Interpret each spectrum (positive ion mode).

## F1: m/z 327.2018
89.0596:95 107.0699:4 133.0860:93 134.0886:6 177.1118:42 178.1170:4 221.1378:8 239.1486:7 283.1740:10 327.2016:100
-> The ion is C14H31O8+. Class: Organooxygen compounds. (p = 1.00). tR 140 s.

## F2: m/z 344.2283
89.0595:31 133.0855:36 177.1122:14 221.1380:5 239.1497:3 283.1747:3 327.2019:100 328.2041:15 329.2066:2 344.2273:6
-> heptaethylene glycol, OCCOCCOCCOCCOCCOCCOCCO; C14H30O8, [M+NH4]+. No standard was run. Class: Organooxygen compounds. (p = 0.97). tR 140 s.
Structure candidates for C14H30O8 [M+NH4]+, most likely first: heptaethylene glycol, OCCOCCOCCOCCOCCOCCOCCO: 0.97; something else: 0.03

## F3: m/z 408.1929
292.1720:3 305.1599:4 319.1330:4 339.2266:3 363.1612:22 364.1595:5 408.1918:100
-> Ion C20H27FN3O5+; neutral C20H26FN3O5, RDBE 9; structure open. tR 148 s.

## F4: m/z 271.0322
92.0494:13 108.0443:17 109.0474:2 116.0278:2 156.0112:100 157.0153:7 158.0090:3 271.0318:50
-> sulfamethizole, C9H10N4O2S2, [M+H]+, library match (level 2). SMILES Cc1nnc(NS(=O)(=O)c2ccc(N)cc2)s1. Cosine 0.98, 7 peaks. tR 149 s.

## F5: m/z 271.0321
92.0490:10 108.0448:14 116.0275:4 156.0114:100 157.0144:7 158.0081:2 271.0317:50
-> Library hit: sulfamethizole; C9H10N4O2S2; [M+H]+; Cc1nnc(NS(=O)(=O)c2ccc(N)cc2)s1. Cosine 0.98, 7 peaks. tR 150 s.

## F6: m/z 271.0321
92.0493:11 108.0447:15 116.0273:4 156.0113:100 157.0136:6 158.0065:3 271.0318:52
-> Neutral formula C9H10N4O2S2 ([M+H]+); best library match sulfamethizole, SMILES Cc1nnc(NS(=O)(=O)c2ccc(N)cc2)s1. Belongs to Benzene and substituted derivatives. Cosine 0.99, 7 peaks. tR 151 s.

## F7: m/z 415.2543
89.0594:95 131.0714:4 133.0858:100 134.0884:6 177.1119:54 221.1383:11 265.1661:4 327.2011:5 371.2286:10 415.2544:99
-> [M+H]+, C18H38O10, OCCOCCOCCOCCOCCOCCOCCOCCOCCO, Nonaethylene glycol [level 2]. tR 156 s.

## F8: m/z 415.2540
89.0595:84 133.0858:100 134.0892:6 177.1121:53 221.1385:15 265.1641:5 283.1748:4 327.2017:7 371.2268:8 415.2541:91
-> C18H38O10, seen as [M+H]+. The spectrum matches Nonaethylene glycol, OCCOCCOCCOCCOCCOCCOCCOCCOCCO (MSI level 2). tR 156 s.

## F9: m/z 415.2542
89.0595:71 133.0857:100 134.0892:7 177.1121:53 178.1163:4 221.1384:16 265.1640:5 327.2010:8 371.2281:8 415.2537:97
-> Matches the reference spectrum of Nonaethylene glycol. Formula C18H38O10, ion [M+H]+, structure OCCOCCOCCOCCOCCOCCOCCOCCOCCO. tR 157 s.

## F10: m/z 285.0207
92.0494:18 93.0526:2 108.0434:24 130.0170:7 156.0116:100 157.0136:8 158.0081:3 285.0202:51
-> [M+H]+ of Sulfachloropyridazine (C10H9ClN4O2S); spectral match. Nc1ccc(S(=O)(=O)Nc2ccc(Cl)nn2)cc1 The spectrum does not separate it from Sulfaclozine (Nc1ccc(S(=O)(=O)Nc2cncc(Cl)n2)cc1). Belongs to Benzene and substituted derivatives. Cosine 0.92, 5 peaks. tR 168 s.

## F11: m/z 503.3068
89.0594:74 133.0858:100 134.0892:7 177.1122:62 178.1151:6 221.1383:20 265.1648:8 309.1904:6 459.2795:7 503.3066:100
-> [M+H]+ of undecaethylene glycol (C22H46O12); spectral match. OCCOCCOCCOCCOCCOCCOCCOCCOCCOCCOCCO. tR 169 s.

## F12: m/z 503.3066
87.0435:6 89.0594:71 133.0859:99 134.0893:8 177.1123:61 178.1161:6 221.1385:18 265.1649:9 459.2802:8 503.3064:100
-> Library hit: undecaethylene glycol; C22H46O12; [M+H]+; OCCOCCOCCOCCOCCOCCOCCOCCOCCOCCOCCO. Compound class: Organic oxygen compounds / Organooxygen compounds. tR 170 s.

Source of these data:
Organism: Homo sapiens
Instrument: maXis
Study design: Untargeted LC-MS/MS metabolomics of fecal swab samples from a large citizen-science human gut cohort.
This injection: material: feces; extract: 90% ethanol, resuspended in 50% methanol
Title: AmericanGut3K dataset
Accession: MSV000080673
